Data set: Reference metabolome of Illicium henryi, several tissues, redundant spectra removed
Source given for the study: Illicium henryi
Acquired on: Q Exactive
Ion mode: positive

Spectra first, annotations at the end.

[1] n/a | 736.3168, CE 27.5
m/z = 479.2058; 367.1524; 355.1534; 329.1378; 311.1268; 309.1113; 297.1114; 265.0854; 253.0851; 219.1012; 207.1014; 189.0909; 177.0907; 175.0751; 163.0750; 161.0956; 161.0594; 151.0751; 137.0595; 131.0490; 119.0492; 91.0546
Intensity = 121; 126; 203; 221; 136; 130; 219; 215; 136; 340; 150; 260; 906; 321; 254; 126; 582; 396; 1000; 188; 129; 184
annotation = C28H31O7+; -; C21H23O5+; C19H21O5+; -; -; -; C17H13O3+; -; C13H15O3+; C12H15O3+; C12H13O2+; C11H13O2+; C11H11O2+; C10H11O2+; C11H13O+; C10H9O2+; C9H11O2+; C8H9O2+; C9H7O+; C8H7O+; C7H7+
[2] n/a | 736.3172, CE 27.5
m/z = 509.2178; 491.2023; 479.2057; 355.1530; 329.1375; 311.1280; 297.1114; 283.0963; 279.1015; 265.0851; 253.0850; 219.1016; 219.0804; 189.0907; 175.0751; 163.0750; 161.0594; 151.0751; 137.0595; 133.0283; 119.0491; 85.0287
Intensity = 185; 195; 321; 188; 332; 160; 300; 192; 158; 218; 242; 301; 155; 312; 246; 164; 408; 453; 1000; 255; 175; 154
annotation = C29H33O8+; -; C28H31O7+; -; -; C19H19O4+; -; C17H15O4+; C18H15O3+; -; -; C13H15O3+; C16H11O+; C12H13O2+; C11H11O2+; C10H11O2+; C10H9O2+; C9H11O2+; C8H9O2+; C8H5O2+; C8H7O+; C4H5O2+
[3] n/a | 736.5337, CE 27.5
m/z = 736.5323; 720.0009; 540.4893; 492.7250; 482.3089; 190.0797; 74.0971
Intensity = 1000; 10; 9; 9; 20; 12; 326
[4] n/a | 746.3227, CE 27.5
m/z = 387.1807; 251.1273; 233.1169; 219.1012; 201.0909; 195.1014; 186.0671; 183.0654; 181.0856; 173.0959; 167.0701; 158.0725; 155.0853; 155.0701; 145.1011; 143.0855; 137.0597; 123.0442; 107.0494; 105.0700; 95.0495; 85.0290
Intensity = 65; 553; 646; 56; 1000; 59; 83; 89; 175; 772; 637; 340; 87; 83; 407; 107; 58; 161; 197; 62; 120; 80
annotation = C22H27O6+; C14H19O4+; C14H17O3+; C13H15O3+; C13H13O2+; C11H15O3+; -; C9H11O4+; C10H13O3+; C12H13O+; C9H11O3+; C11H10O+•; C12H11+; C8H11O3+; C11H13+; C11H11+; C8H9O2+; C7H7O2+; C7H7O+; C8H9+; C6H7O+; C4H5O2+
[5] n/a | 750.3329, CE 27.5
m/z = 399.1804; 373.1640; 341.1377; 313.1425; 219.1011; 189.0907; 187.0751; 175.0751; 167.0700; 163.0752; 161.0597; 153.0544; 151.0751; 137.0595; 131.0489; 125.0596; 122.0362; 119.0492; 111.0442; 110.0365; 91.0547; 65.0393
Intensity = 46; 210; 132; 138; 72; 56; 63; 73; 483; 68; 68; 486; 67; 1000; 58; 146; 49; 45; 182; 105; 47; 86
annotation = C23H27O6+; C21H25O6+; C20H21O5+; -; C13H15O3+; C12H13O2+; C12H11O2+; C11H11O2+; C9H11O3+; C10H11O2+; C10H9O2+; C8H9O3+; C9H11O2+; C8H9O2+; C9H7O+; C7H9O2+; -; C8H7O+; C6H7O2+; C6H6O2+•; C7H7+; C5H5+
[6] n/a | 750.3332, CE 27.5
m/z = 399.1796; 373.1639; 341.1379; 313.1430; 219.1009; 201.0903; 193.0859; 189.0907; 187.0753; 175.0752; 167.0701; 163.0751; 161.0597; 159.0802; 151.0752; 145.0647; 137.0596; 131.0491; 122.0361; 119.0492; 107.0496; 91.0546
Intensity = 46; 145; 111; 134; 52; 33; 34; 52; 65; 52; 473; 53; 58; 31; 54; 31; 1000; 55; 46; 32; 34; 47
annotation = C23H27O6+; C21H25O6+; C20H21O5+; C19H21O4+; C13H15O3+; -; -; C12H13O2+; C12H11O2+; C11H11O2+; C9H11O3+; C10H11O2+; C10H9O2+; -; C9H11O2+; -; C8H9O2+; C9H7O+; -; -; -; C7H7+
[7] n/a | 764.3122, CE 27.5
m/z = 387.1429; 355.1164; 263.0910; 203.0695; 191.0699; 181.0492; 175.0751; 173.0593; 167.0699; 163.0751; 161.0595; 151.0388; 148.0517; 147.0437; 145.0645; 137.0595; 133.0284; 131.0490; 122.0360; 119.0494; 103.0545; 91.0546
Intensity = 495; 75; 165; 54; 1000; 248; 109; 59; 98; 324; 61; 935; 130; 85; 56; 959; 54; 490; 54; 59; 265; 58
annotation = -; -; C14H15O5+; -; C11H11O3+; C9H9O4+; C11H11O2+; C11H9O2+; C9H11O3+; C10H11O2+; C10H9O2+; C8H7O3+; C9H8O2+•; C9H7O2+; C10H9O+; C8H9O2+; C8H5O2+; C9H7O+; -; C8H7O+; C8H7+; C7H7+
[8] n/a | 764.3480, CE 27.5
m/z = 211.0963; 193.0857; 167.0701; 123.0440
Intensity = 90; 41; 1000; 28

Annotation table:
1 (736.3168): Likely formula C36H46O15 ([M+NH4]+, ion C36H50NO15+).
2 (736.3172): Likely formula C36H46O15 ([M+NH4]+, ion C36H50NO15+).
3 (736.5337): No annotation.
4 (746.3227): Likely formula C34H48O17 ([M+NH4]+, ion C34H52NO17+). Class: Lignan glycosides.
Chance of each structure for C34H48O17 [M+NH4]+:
- COc1cc(C2OC(c3cc(OC)c(OC4OC(CO)C(O)C(O)C4O)c(OC)c3)C(C)C2C)cc(OC)c1OC1OC(CO)C(O)C(O)C1O (in silico), p=0.16
- not listed, p=0.84
5 (750.3329): Likely formula C37H48O15 ([M+NH4]+, ion C37H52NO15+).
6 (750.3332): Likely formula C37H48O15 ([M+NH4]+, ion C37H52NO15+).
7 (764.3122): Likely formula C37H46O16 ([M+NH4]+, ion C37H50NO16+). Class: Lignan glycosides.
8 (764.3480): Not annotated.
